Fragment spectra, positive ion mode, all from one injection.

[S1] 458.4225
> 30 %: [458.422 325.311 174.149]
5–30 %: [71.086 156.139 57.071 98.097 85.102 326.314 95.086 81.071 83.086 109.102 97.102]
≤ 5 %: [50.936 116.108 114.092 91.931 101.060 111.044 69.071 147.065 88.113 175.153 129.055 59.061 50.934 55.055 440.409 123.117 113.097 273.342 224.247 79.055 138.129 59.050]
The ion is C27H56NO4+. Likely class: Fatty Acyls. Elutes at 7.4 min.
Assigned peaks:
- 57.071 = C4H9+
- 71.086 = C5H11+
- 81.071 = C6H9+
- 83.086 = C6H11+
- 85.102 = C6H13+
- 95.086 = C7H11+
- 97.102 = C7H13+
- 98.097 = C6H12N+
- 101.060 = C5H9O2+
- 109.102 = C8H13+
- 111.044 = C6H7O2+
- 114.092 = C6H12NO+
- 116.108 = C6H14NO+
- 156.139 = C9H18NO+
- 174.149 = C9H20NO2+
- 325.311 = C21H41O2+
- 458.422 = C27H56NO4+ (precursor)

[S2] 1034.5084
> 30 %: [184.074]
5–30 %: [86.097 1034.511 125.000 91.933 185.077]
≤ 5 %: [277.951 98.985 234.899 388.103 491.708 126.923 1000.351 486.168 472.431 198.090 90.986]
Unassigned. Elutes at 7.8 min.

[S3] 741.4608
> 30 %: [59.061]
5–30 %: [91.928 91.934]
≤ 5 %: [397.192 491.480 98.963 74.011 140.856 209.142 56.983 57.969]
Unassigned. Elutes at 7.7 min.

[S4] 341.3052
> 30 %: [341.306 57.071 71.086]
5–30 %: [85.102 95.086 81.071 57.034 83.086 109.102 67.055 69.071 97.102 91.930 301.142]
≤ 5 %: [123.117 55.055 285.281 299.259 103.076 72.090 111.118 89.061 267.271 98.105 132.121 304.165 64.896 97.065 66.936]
The ion is C21H41O3+. Likely class: Glycerolipids. Possibly formed in the source. Elutes at 6.8 min.
Assigned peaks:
- 55.055 = C4H7+
- 57.034 = C3H5O+
- 57.071 = C4H9+
- 67.055 = C5H7+
- 69.071 = C5H9+
- 71.086 = C5H11+
- 81.071 = C6H9+
- 83.086 = C6H11+
- 85.102 = C6H13+
- 95.086 = C7H11+
- 97.102 = C7H13+
- 103.076 = C5H11O2+
- 109.102 = C8H13+
- 111.118 = C8H15+
- 123.117 = C9H15+
- 285.281 = C18H37O2+
- 299.259 = C18H35O3+
- 341.306 = C21H41O3+ (precursor)

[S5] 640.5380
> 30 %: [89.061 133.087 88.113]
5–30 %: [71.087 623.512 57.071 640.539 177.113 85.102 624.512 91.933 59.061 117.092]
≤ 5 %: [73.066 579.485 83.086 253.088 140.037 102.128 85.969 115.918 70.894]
The ion is C34H74NO9+. Likely class: Organooxygen compounds. Elutes at 7.6 min.
Assigned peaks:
- 57.071 = C4H9+
- 71.087 = C5H11+
- 73.066 = C4H9O+
- 83.086 = C6H11+
- 85.102 = C6H13+
- 117.092 = C6H13O2+
- 579.485 = C32H67O8+
- 623.512 = C34H71O9+
- 624.512 = C33H70NO9+
- 640.539 = C34H74NO9+ (precursor)

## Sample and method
Organism or sample type: Homo sapiens
Mass spectrometer: Q-Exactive
Preparation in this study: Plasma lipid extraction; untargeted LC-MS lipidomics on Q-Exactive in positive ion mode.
Method: positive mode LC-MS, Q-Exactive
Clinical group: normal control
Material: plasma
Data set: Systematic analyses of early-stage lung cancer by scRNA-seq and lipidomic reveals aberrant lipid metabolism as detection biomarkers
